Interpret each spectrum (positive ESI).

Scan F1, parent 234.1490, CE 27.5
155.0701 0.5; 160.1120 1.0 <C11H14N+ (C3H6O2 lost)>; 173.0803 0.6; 176.0709 22.1 <C10H10NO2+ (C4H10 lost)>; 177.0785 0.5; 189.1513 0.8; 190.0865 9.4 <C11H12NO2+ (C3H8 lost)>; 191.0945 2.0; 192.1023 0.8; 204.1023 7.2 <C12H14NO2+ (C2H6 lost)>; 213.0786 0.6; 217.1070 1.1; 218.1180 0.5; 234.1491 100.0 <precursor>
Call: Ion formula C14H20NO2+; adduct and structure open. (p = 0.99).

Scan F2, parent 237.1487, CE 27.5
55.0552 22.5 <C4H7+ (C10H14O3 lost)>; 67.0551 6.3 <C5H7+ (C9H14O3 lost)>; 69.0708 12.1 <C5H9+ (C9H12O3 lost)>; 79.0551 6.0 <C6H7+ (C8H14O3 lost)>; 81.0707 11.6 <C6H9+ (C8H12O3 lost)>; 83.0499 42.3 <C5H7O+ (C9H14O2 lost)>; 83.0863 31.5 <C6H11+ (C8H10O3 lost)>; 93.0705 16.3 <C7H9+ (C7H12O3 lost)>; 95.0497 6.2 <C6H7O+ (C8H14O2 lost)>; 95.0861 13.7 <C7H11+ (C7H10O3 lost)>; 97.0654 8.2 <C6H9O+ (C8H12O2 lost)>; 105.0704 8.9 <C8H9+ (C6H12O3 lost)>; 107.0861 21.2 <C8H11+ (C6H10O3 lost)>; 109.0653 9.9 <C7H9O+ (C7H12O2 lost)>; 109.1016 23.7 <C8H13+ (C6H8O3 lost)>; 111.0445 22.0 <C6H7O2+ (C8H14O lost)>; 113.0966 7.2 <C7H13O+ (C7H8O2 lost)>; 119.0858 8.1 <C9H11+ (C5H10O3 lost)>; 121.0651 13.7 <C8H9O+ (C6H12O2 lost)>; 121.1014 13.6 <C9H13+ (C5H8O3 lost)>; 125.0962 8.4 <C8H13O+ (C6H8O2 lost)>; 127.0756 6.0 <C7H11O2+ (C7H10O lost)>; 133.1017 10.7 <C10H13+ (C4H8O3 lost)>; 135.0806 9.6 <C9H11O+ (C5H10O2 lost)>; 136.0886 19.7 <C9H12O+•>; 137.0963 19.3 <C9H13O+ (C5H8O2 lost)>; 139.0753 6.6 <C8H11O2+ (C6H10O lost)>; 149.1326 19.3 <C11H17+ (C3H4O3 lost)>; 153.0912 10.2 <C9H13O2+ (C5H8O lost)>; 159.1171 13.3 <C12H15+ (C2H6O3 lost)>; 161.0963 15.3 <C11H13O+ (C3H8O2 lost)>; 177.1276 17.0 <C12H17O+ (C2H4O2 lost)>; 179.1068 48.9 <C11H15O2+ (C3H6O lost)>; 195.1382 48.1 <C12H19O2+ (C2H2O lost)>; 219.1376 7.8 <C14H19O2+ (H2O lost)>; 237.1486 100.0 <precursor>
Call: Ion formula C14H21O3+; adduct and structure open. (p = 1.00).

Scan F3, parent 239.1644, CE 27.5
55.0552 13.3 <C4H7+ (C10H16O3 lost)>; 67.0551 30.4 <C5H7+ (C9H16O3 lost)>; 69.0344 15.3 <C4H5O+ (C10H18O2 lost)>; 69.0707 12.1 <C5H9+ (C9H14O3 lost)>; 71.0500 21.5 <C4H7O+ (C10H16O2 lost)>; 79.0550 19.8 <C6H7+ (C8H16O3 lost)>; 81.0706 42.3 <C6H9+ (C8H14O3 lost)>; 83.0863 10.9 <C6H11+ (C8H12O3 lost)>; 85.0655 11.7 <C5H9O+ (C9H14O2 lost)>; 89.0603 9.6; 93.0705 32.9 <C7H9+ (C7H14O3 lost)>; 95.0498 22.4 <C6H7O+ (C8H16O2 lost)>; 95.0861 34.3 <C7H11+ (C7H12O3 lost)>; 97.0654 23.5 <C6H9O+ (C8H14O2 lost)>; 105.0705 32.0 <C8H9+ (C6H14O3 lost)>; 107.0861 69.3 <C8H11+ (C6H12O3 lost)>; 109.0652 21.1 <C7H9O+ (C7H14O2 lost)>; 109.1016 31.3 <C8H13+ (C6H10O3 lost)>; 111.0810 10.9 <C7H11O+ (C7H12O2 lost)>; 113.0968 10.6 <C7H13O+ (C7H10O2 lost)>; 119.0859 23.6 <C9H11+ (C5H12O3 lost)>; 121.1016 20.7 <C9H13+ (C5H10O3 lost)>; 123.1173 19.3 <C9H15+ (C5H8O3 lost)>; 125.0964 20.0 <C8H13O+ (C6H10O2 lost)>; 133.1015 15.5 <C10H13+ (C4H10O3 lost)>; 135.1171 24.3 <C10H15+ (C4H8O3 lost)>; 145.1015 27.2 <C11H13+ (C3H10O3 lost)>; 161.1324 14.6 <C12H17+ (C2H6O3 lost)>; 175.1482 17.5 <C13H19+ (CH2O2 + H2O lost)>; 185.1328 18.4 <C14H17+ (3 H2O lost)>; 193.1590 11.2 <C13H21O+ (CH2O2 lost)>; 197.0448 33.2; 203.1433 20.2 <C14H19O+ (2 H2O lost)>; 211.1692 32.1 <C13H23O2+ (CO lost)>; 221.1536 19.7 <C14H21O2+ (H2O lost)>; 239.1640 100.0 <precursor>
Call: Ion formula C14H23O3+; adduct and structure open. (p = 0.99).

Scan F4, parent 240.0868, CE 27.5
55.0551 7.9 <C4H7+ (C7H7NO5 lost)>; 57.0345 6.3 <C3H5O+ (C8H9NO4 lost)>; 57.0708 6.8 <C4H9+ (C7H5NO5 lost)>; 67.0551 21.9 <C5H7+ (C6H7NO5 lost)>; 68.0503 17.3 <C4H6N+ (C7H8O5 lost)>; 69.0707 5.2 <C5H9+ (C6H5NO5 lost)>; 70.0661 7.5 <C4H8N+ (C7H6O5 lost)>; 72.0451 4.9 <C3H6NO+ (C8H8O4 lost)>; 80.0501 7.8 <C5H6N+ (C6H8O5 lost)>; 82.0294 5.3 <C4H4NO+ (C7H10O4 lost)>; 84.0451 18.0 <C4H6NO+ (C7H8O4 lost)>; 85.0655 10.0 <C5H9O+ (C6H5NO4 lost)>; 95.0497 4.8 <C6H7O+ (C5H7NO4 lost)>; 96.0449 23.1 <C5H6NO+ (C6H8O4 lost)>; 100.0399 30.7 <C4H6NO2+ (C7H8O3 lost)>; 108.0812 20.2 <C7H10N+ (C4H4O5 lost)>; 110.0969 42.1 <C7H12N+ (C4H2O5 lost)>; 112.0400 6.5 <C5H6NO2+ (C6H8O3 lost)>; 113.0600 12.2 <C6H9O2+ (C5H5NO3 lost)>; 120.0813 7.5 <C8H10N+ (C3H4O5 lost)>; 122.0967 33.8 <C8H12N+ (C3H2O5 lost)>; 126.0914 7.0 <C7H12NO+ (C4H2O4 lost)>; 128.0345 18.2 <C5H6NO3+ (C6H8O2 lost)>; 138.0915 94.5 <C8H12NO+ (C3H2O4 lost)>; 140.0343 18.2 <C6H6NO3+ (C5H8O2 lost)>; 140.1070 5.9 <C8H14NO+ (C3O4 lost)>; 150.0914 42.0 <C9H12NO+ (C2H2O4 lost)>; 154.0864 100.0 <C8H12NO2+ (C3H2O3 lost)>; 166.0865 31.5 <C9H12NO2+ (C2H2O3 lost)>; 168.1021 35.6 <C9H14NO2+ (C2O3 lost)>; 182.0813 23.8 <C9H12NO3+ (C2H2O2 lost)>; 184.0971 21.2 <C9H14NO3+ (C2O2 lost)>; 194.0813 27.0 <C10H12NO3+ (CH2O2 lost)>; 196.0969 7.2 <C10H14NO3+ (CO2 lost)>; 212.0922 33.8 <C10H14NO4+ (CO lost)>; 240.0866 47.3 <precursor>
Call: Ion formula C11H14NO5+; adduct and structure open. (p = 0.99).

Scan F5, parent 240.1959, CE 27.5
55.0551 8.6 <C4H7+ (C10H19NO2 lost)>; 57.0344 5.2 <C3H5O+ (C11H21NO lost)>; 57.0706 3.6 <C4H9+ (C10H17NO2 lost)>; 62.0610 33.5 <C2H8NO+ (C12H18O lost)>; 65.0395 2.4; 67.0551 41.4 <C5H7+ (C9H19NO2 lost)>; 69.0708 7.7 <C5H9+ (C9H17NO2 lost)>; 71.0499 4.4 <C4H7O+ (C10H19NO lost)>; 79.0550 23.4 <C6H7+ (C8H19NO2 lost)>; 81.0342 3.2 <C5H5O+ (C9H21NO lost)>; 81.0707 37.7 <C6H9+ (C8H17NO2 lost)>; 83.0499 3.2 <C5H7O+ (C9H19NO lost)>; 91.0549 11.2 <C7H7+ (C7H19NO2 lost)>; 93.0706 20.8 <C7H9+ (C7H17NO2 lost)>; 95.0496 8.8 <C6H7O+ (C8H19NO lost)>; 95.0862 73.3 <C7H11+ (C7H15NO2 lost)>; 97.0652 2.8; 105.0704 14.4 <C8H9+ (C6H17NO2 lost)>; 107.0861 20.8 <C8H11+ (C6H15NO2 lost)>; 109.0652 3.3 <C7H9O+ (C7H17NO lost)>; 109.1017 40.1 <C8H13+ (C6H13NO2 lost)>; 119.0860 21.5 <C9H11+ (C5H15NO2 lost)>; 121.1018 6.4 <C9H13+ (C5H13NO2 lost)>; 123.0806 5.2 <C8H11O+ (C6H15NO lost)>; 133.1013 5.3; 135.1169 7.8 <C10H15+ (C4H11NO2 lost)>; 137.0967 9.9 <C9H13O+ (C5H13NO lost)>; 142.1232 12.0 <C8H16NO+ (C6H10O lost)>; 149.1329 11.0 <C11H17+ (C3H9NO2 lost)>; 151.1484 17.7 <C11H19+ (C3H7NO2 lost)>; 161.1329 10.5 <C12H17+ (C2H9NO2 lost)>; 163.0751 4.1; 170.1176 4.2 <C9H16NO2+ (C5H10 lost)>; 179.1431 16.5 <C12H19O+ (C2H7NO lost)>; 222.1851 3.8 <C14H24NO+ (H2O lost)>; 240.1962 100.0 <precursor>
Call: Lipid: NAE 12:2 (C14H25NO2, [M+H]+). The chain is known only by its carbons and double bonds.

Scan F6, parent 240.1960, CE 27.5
72.0452 1.0; 79.0550 1.0; 81.0706 1.7; 93.0706 1.7; 95.0861 1.1; 108.0813 1.0; 122.0967 1.3; 124.0759 4.9 <C7H10NO+ (C7H16O lost)>; 136.1121 1.7; 142.1227 1.5; 150.1279 1.6; 151.1360 1.1; 152.1072 1.9; 154.1228 2.3; 166.1227 3.9; 167.1308 2.3; 168.1387 1.2; 194.1540 2.5; 196.1697 100.0 <C12H22NO+ (C2H4O lost)>; 198.1855 1.3; 240.1959 64.9 <precursor>
Call: Ion formula C14H26NO2+; adduct and structure open. (p = 0.98).

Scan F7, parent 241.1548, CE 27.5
58.0660 12.3 <C3H8N+ (C9H13NO3 lost)>; 60.0815 1.1; 70.0661 2.4 <C4H8N+ (C8H13NO3 lost)>; 84.0815 8.6 <C5H10N+ (C7H11NO3 lost)>; 85.0292 0.5; 98.0968 1.0; 104.1075 27.6 <C5H14NO+ (C7H7NO2 lost)>; 116.0710 0.5; 128.1072 3.3 <C7H14NO+ (C5H7NO2 lost)>; 144.1017 0.8; 168.1020 0.6; 178.9509 0.5; 196.0969 5.0 <C10H14NO3+ (C2H7N lost)>; 241.1548 100.0 <precursor>
Call: Ion formula C12H21N2O3+; adduct and structure open. (p = 0.93).

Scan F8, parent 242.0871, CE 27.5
55.0187 6.9 <C3H3O+ (C4H13NO7 lost)>; 57.0343 12.7 <C3H5O+ (C4H11NO7 lost)>; 58.0659 4.6; 59.0501 1.5; 59.0693 2.3; 61.0292 1.6; 71.0136 6.7 <C3H3O2+ (C4H13NO6 lost)>; 71.0501 1.9; 72.9377 1.8; 73.0292 8.3 <C3H5O2+ (C4H11NO6 lost)>; 83.0132 2.2; 84.0815 2.7; 85.0291 5.2 <C4H5O2+ (C3H11NO6 lost)>; 87.0449 10.1 <C4H7O2+ (C3H9NO6 lost)>; 89.0239 7.3 <C3H5O3+ (C4H11NO5 lost)>; 101.0239 19.6 <C4H5O3+ (C3H11NO5 lost)>; 103.0395 3.4; 111.0082 1.7; 113.9642 2.4; 115.0394 38.1 <C5H7O3+ (C2H9NO5 lost)>; 119.0342 2.2; 123.0445 1.9; 129.0185 29.7 <C5H5O4+ (C2H11NO4 lost)>; 133.0499 7.1 <C5H9O4+ (C2H7NO4 lost)>; 143.0340 18.1 <C6H7O4+ (CH9NO4 lost)>; 147.0286 1.8; 157.0133 36.2 <C6H5O5+ (CH11NO3 lost)>; 159.0290 2.2; 161.0445 24.8 <C6H9O5+ (CH7NO3 lost)>; 171.0287 5.6 <C7H7O5+ (H9NO3 lost)>; 175.0236 2.1; 189.0395 100.0 <C7H9O6+ (2 H2O + NH3 lost)>; 196.0965 2.8; 197.1004 1.6; 207.0504 7.3 <C7H11O7+ (H2O + NH3 lost)>; 224.0767 3.7
Call: Ion C7H16NO8+, likely [M+NH4]+ of C7H12O8; structure open. (p = 0.98).
Candidates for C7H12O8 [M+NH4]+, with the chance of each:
2,3,5-trihydroxy-4-methoxyhexanedioic acid, COC(C(O)C(=O)O)C(O)C(O)C(=O)O (0.07)
3,4,5,6-tetrahydroxy-4-methoxyoxane-2-carboxylic acid, COC1(O)C(O)C(O)OC(C(=O)O)C1O (0.04)
3,4,5,6-tetrahydroxy-3-methoxyoxane-2-carboxylic acid, COC1(O)C(C(=O)O)OC(O)C(O)C1O (0.04)
2,3,4-trihydroxy-5-methoxyhexanedioic acid, COC(C(=O)O)C(O)C(O)C(O)C(=O)O (in silico) (0.03)
other (0.82)

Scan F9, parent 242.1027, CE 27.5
55.0552 3.3 <C4H7+ (C7H9NO5 lost)>; 56.0504 2.9 <C3H6N+ (C8H10O5 lost)>; 57.0344 5.8 <C3H5O+ (C8H11NO4 lost)>; 57.0707 3.4 <C4H9+ (C7H7NO5 lost)>; 67.0551 25.9 <C5H7+ (C6H9NO5 lost)>; 69.0344 2.8 <C4H5O+ (C7H11NO4 lost)>; 69.0707 3.9 <C5H9+ (C6H7NO5 lost)>; 70.0660 2.8 <C4H8N+ (C7H8O5 lost)>; 71.0499 5.1 <C4H7O+ (C7H9NO4 lost)>; 74.0608 3.3 <C3H8NO+ (C8H8O4 lost)>; 78.0379 3.1; 84.0451 8.5 <C4H6NO+ (C7H10O4 lost)>; 84.0815 24.5 <C5H10N+ (C6H6O5 lost)>; 85.0291 25.2 <C4H5O2+ (C7H11NO3 lost)>; 85.0654 3.6 <C5H9O+ (C6H7NO4 lost)>; 86.0971 3.7 <C5H12N+ (C6H4O5 lost)>; 95.0498 24.8 <C6H7O+ (C5H9NO4 lost)>; 102.0555 3.5 <C4H8NO2+ (C7H8O3 lost)>; 102.0922 2.9 <C5H12NO+ (C6H4O4 lost)>; 110.0607 2.5; 112.0761 4.0 <C6H10NO+ (C5H6O4 lost)>; 113.0601 30.6 <C6H9O2+ (C5H7NO3 lost)>; 123.0444 11.3 <C7H7O2+ (C4H9NO3 lost)>; 124.0762 2.9 <C7H10NO+ (C4H6O4 lost)>; 130.0501 28.7 <C5H8NO3+ (C6H8O2 lost)>; 130.0865 6.2 <C6H12NO2+ (C5H4O3 lost)>; 138.0916 2.6 <C8H12NO+ (C3H4O4 lost)>; 150.0915 5.9 <C9H12NO+ (C2H4O4 lost)>; 165.0551 4.3 <C9H9O3+ (C2H7NO2 lost)>; 168.1024 3.7 <C9H14NO2+ (C2H2O3 lost)>; 184.0970 4.4 <C9H14NO3+ (C2H2O2 lost)>; 196.0971 64.3 <C10H14NO3+ (CH2O2 lost)>; 198.1126 22.0 <C10H16NO3+ (CO2 lost)>; 214.1083 2.7 <C10H16NO4+ (CO lost)>; 224.0933 2.4; 242.1025 100.0 <precursor>
Call: Ion formula C11H16NO5+; adduct and structure open. (p = 0.99).

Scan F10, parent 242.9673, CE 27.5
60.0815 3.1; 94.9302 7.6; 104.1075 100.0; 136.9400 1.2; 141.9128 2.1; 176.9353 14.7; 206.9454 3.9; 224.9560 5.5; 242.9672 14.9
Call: Unknown.

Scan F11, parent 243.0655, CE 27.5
55.0187 1.0; 65.0393 2.2; 68.9979 4.1 <C3HO2+ (C11H10O2 lost)>; 70.0659 1.9; 91.0549 1.8; 105.0703 2.9; 107.0496 5.7 <C7H7O+ (C7H4O3 lost)>; 119.0493 1.5; 121.0287 15.8 <C7H5O2+ (C7H6O2 lost)>; 131.0491 1.1; 131.0858 1.3; 141.0700 5.9 <C11H9+ (C3H2O4 lost)>; 144.0570 1.0; 145.0649 1.9; 147.0442 3.3; 147.0807 2.9; 149.0235 100.0 <C8H5O3+ (C6H6O lost)>; 159.0806 1.7; 165.0700 1.7; 167.0346 1.5; 169.0649 8.5 <C12H9O+ (C2H2O3 lost)>; 173.0601 1.4; 183.0808 1.8; 187.0756 2.3; 197.0598 10.5 <C13H9O2+ (CH2O2 lost)>; 211.0756 2.0; 215.0703 97.2 <C13H11O3+ (CO lost)>; 243.0653 77.2 <precursor>
Call: Ion C14H11O4+, likely [M+H]+ of C14H10O4; structure open. (p = 0.85).
Candidates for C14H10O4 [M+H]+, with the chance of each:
6-hydroxy-3-(4-hydroxyphenyl)-3H-1-benzofuran-2-one, O=C1Oc2cc(O)ccc2C1c1ccc(O)cc1 (0.22)
other (0.78)

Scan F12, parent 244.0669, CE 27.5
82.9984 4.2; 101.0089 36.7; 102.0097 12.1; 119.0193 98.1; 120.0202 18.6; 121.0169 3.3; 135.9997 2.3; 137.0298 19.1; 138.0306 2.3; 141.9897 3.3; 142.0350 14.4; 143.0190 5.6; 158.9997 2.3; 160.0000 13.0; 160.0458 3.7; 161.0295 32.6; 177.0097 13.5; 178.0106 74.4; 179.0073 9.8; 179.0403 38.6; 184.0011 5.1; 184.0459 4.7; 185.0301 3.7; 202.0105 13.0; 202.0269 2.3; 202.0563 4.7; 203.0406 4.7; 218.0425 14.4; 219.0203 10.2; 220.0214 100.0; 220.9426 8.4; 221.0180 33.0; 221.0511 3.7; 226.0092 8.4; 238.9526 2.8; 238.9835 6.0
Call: Unassigned.

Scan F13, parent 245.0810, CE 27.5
55.0188 2.6 <C3H3O+ (C11H10O3 lost)>; 70.0660 2.4; 72.0814 2.3; 72.9379 2.8; 79.0550 3.9 <C6H7+ (C8H6O4 lost)>; 81.0342 4.1 <C5H5O+ (C9H8O3 lost)>; 84.0452 3.5; 84.0814 4.3; 86.0972 4.9; 89.0390 2.2 <C7H5+ (C7H8O4 lost)>; 90.9485 2.3; 107.0496 46.1 <C7H7O+ (C7H6O3 lost)>; 109.0289 9.2 <C6H5O2+ (C8H8O2 lost)>; 111.0444 3.1 <C6H7O2+ (C8H6O2 lost)>; 117.0340 2.1 <C8H5O+ (C6H8O3 lost)>; 123.0444 8.2 <C7H7O2+ (C7H6O2 lost)>; 128.0627 2.3; 129.0702 2.5 <C10H9+ (C4H4O4 lost)>; 129.1025 2.5; 134.0365 2.1; 135.0442 100.0 <C8H7O2+ (C6H6O2 lost)>; 136.0520 20.9 <C8H8O2+•>; 137.0599 3.6 <C8H9O2+ (C6H4O2 lost)>; 139.0391 2.4; 142.0324 2.3; 149.9611 3.5; 152.0620 7.2; 153.0700 46.8 <C12H9+ (C2H4O4 lost)>; 157.0650 2.5 <C11H9O+ (C3H4O3 lost)>; 167.9717 2.6; 171.0805 2.6 <C12H11O+ (C2H2O3 lost)>; 181.0648 52.3 <C13H9O+ (CH2O2 + H2O lost)>; 199.0755 33.7 <C13H11O2+ (CH2O2 lost)>; 209.0595 9.7 <C14H9O2+ (2 H2O lost)>; 227.0704 17.0 <C14H11O3+ (H2O lost)>; 245.0808 41.5 <precursor>
Call: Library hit: piceatannol; C14H12O4; [M+H]+; Oc1cc(O)cc(C=Cc2ccc(O)c(O)c2)c1. Class: Phenylpropanoids and polyketides / Stilbenes. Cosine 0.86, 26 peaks.

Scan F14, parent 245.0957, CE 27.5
55.0551 2.5; 68.0503 1.9; 70.0660 2.4; 72.0816 2.4; 72.9379 3.6; 79.0550 3.7; 81.0580 3.0; 81.0706 3.8; 84.0451 18.7 <C4H6NO+ (C6H11NO2S lost)>; 84.0814 3.0; 85.0290 2.4; 86.0971 2.6; 90.9483 3.6; 94.0657 1.7; 96.0448 2.9; 96.0813 16.3 <C6H10N+ (C4H7NO3S lost)>; 102.0555 1.6; 106.0656 2.7; 110.0968 3.0; 114.0554 7.9 <C5H8NO2+ (C5H9NOS lost)>; 124.0759 100.0 <C7H10NO+ (C3H7NO2S lost)>; 130.0501 21.1 <C5H8NO3+ (C5H9NS lost)>; 138.0913 4.4 <C8H12NO+ (C2H5NO2S lost)>; 142.0333 1.9; 142.0500 9.5 <C6H8NO3+ (C4H9NS lost)>; 149.9611 4.7; 155.1182 2.0; 156.0478 13.5 <C7H10NOS+ (C3H7NO2 lost)>; 167.9715 3.6; 172.9772 4.7; 184.0969 21.5 <C9H14NO3+ (CH3NS lost)>; 190.9882 1.4; 199.0903 8.0 <C9H15N2OS+ (CH2O2 lost)>; 201.1234 32.9 <C9H17N2O3+ (CS lost)>; 228.0686 1.5; 245.0958 12.3 <precursor>
Call: Ion C10H17N2O3S+, likely [M+H]+ of C10H16N2O3S; structure open. (p = 0.80).

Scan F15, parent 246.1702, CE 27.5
55.0551 1.4; 70.0660 15.3 <C4H8N+ (C8H16O4 lost)>; 72.0816 2.2; 84.0451 6.3 <C4H6NO+ (C8H18O3 lost)>; 84.0815 1.4; 85.0291 1.3; 86.0970 1.6; 100.1126 1.0; 101.1158 1.0; 102.0555 1.1; 110.0970 2.6; 114.0553 3.5; 124.1124 15.5 <C8H14N+ (C4H10O4 lost)>; 130.0501 3.1; 138.0914 2.1; 142.0500 3.5; 156.1022 3.7; 170.1177 100.0 <C9H16NO2+ (C3H8O2 lost)>; 174.0399 2.9; 184.0971 2.8; 202.1077 19.4 <C9H16NO4+ (C3H8 lost)>; 214.1440 3.8
Call: Ion formula C12H24NO4+; adduct and structure open. (p = 1.00).

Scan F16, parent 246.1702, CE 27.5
70.0660 15.1 <C4H8N+ (C8H16O4 lost)>; 84.0814 1.2; 124.1123 13.3 <C8H14N+ (C4H10O4 lost)>; 170.1177 100.0 <C9H16NO2+ (C3H8O2 lost)>; 174.0401 1.7; 214.1438 2.1
Call: Ion formula C12H24NO4+; adduct and structure open. (p = 1.00).

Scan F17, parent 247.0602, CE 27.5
55.0188 2.3 <C3H3O+ (C10H8O4 lost)>; 67.0551 0.6; 68.9979 6.4 <C3HO2+ (C10H10O3 lost)>; 79.0548 0.7 <C6H7+ (C7H4O5 lost)>; 81.0706 0.7; 85.0288 0.6; 91.0548 1.5 <C7H7+ (C6H4O5 lost)>; 103.0547 0.7 <C8H7+ (C5H4O5 lost)>; 105.0706 1.3; 107.0496 2.8 <C7H7O+ (C6H4O4 lost)>; 111.0080 6.8 <C5H3O3+ (C8H8O2 lost)>; 115.0546 1.1 <C9H7+ (C4H4O5 lost)>; 117.0704 1.4 <C9H9+ (C4H2O5 lost)>; 123.0443 1.1 <C7H7O2+ (C6H4O3 lost)>; 128.0619 0.6; 131.0493 1.8 <C9H7O+ (C4H4O4 lost)>; 133.0647 0.8 <C9H9O+ (C4H2O4 lost)>; 135.0441 2.6 <C8H7O2+ (C5H4O3 lost)>; 137.0235 1.7 <C7H5O3+ (C6H6O2 lost)>; 145.0650 3.2 <C10H9O+ (C3H2O4 lost)>; 149.0601 0.7 <C9H9O2+ (C4H2O3 lost)>; 153.0187 0.8 <C7H5O4+ (C6H6O lost)>; 155.0493 3.7 <C11H7O+ (C2H4O4 lost)>; 155.0607 0.7; 159.0447 0.9 <C10H7O2+ (C3H4O3 lost)>; 161.0597 1.3 <C10H9O2+ (C3H2O3 lost)>; 163.0390 6.0 <C9H7O3+ (C4H4O2 lost)>; 173.0601 5.1 <C11H9O2+ (C2H2O3 lost)>; 177.0546 1.3 <C10H9O3+ (C3H2O2 lost)>; 183.0443 3.3 <C12H7O2+ (CH2O2 + H2O lost)>; 187.0387 2.1 <C11H7O3+ (C2H4O2 lost)>; 191.0702 1.5 <C11H11O3+ (C2O2 lost)>; 201.0546 11.2 <C12H9O3+ (CH2O2 lost)>; 219.0646 1.5 <C12H11O4+ (CO lost)>; 229.0497 16.9 <C13H9O4+ (H2O lost)>; 247.0603 100.0 <precursor>
Call: Ion C13H11O5+, likely [M+H]+ of C13H10O5; structure open. (p = 0.98).
Candidates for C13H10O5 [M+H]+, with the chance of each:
hispidin, O=c1cc(O)cc(C=Cc2ccc(O)c(O)c2)o1 (0.14)
2-[(E)-2-(3,5-dihydroxyphenyl)ethenyl]-5-hydroxypyran-4-one, O=c1cc(C=Cc2cc(O)cc(O)c2)occ1O (0.06)
other (0.80)

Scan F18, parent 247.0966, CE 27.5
69.8969 1.9; 130.0773 1.3; 141.0691 1.8; 143.0851 1.3; 158.0728 6.3; 159.0804 1.3; 169.0644 3.7; 170.0721 3.7; 171.0439 2.1; 171.0803 1.0; 173.0968 3.4; 174.0674 1.0; 183.0801 1.2; 186.0678 6.7; 187.0752 1.3; 190.0625 4.6; 197.0592 1.3; 198.0678 9.0; 199.0388 1.1; 201.0911 49.0 <C13H13O2+ (CH2O2 lost)>; 205.0861 21.9 <C12H13O3+ (C2H2O lost)>; 214.0626 25.7 <C13H10O3+•>; 229.0861 100.0 <C14H13O3+ (H2O lost)>; 247.0968 84.1 <precursor>
Call: Ion C14H15O4+, likely [M+H]+ of C14H14O4; structure open. (p = 0.99).
Candidates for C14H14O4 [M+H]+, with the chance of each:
Torachrysone, COc1cc(O)c2c(O)c(C(C)=O)c(C)cc2c1 (0.11)
COc1cc(OC)c2c(O)c(C(C)=O)ccc2c1 (in silico) (0.09)
1-(1-hydroxy-3,8-dimethoxynaphthalen-2-yl)ethanone, COc1cc2cccc(OC)c2c(O)c1C(C)=O (0.05)
other (0.75)

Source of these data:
Species named by the depositors: Pleuropterus multiflorus
MS platform: Q Exactive
Dataset: Reference metabolome of Pleuropterus multiflorus, several tissues, redundant spectra removed
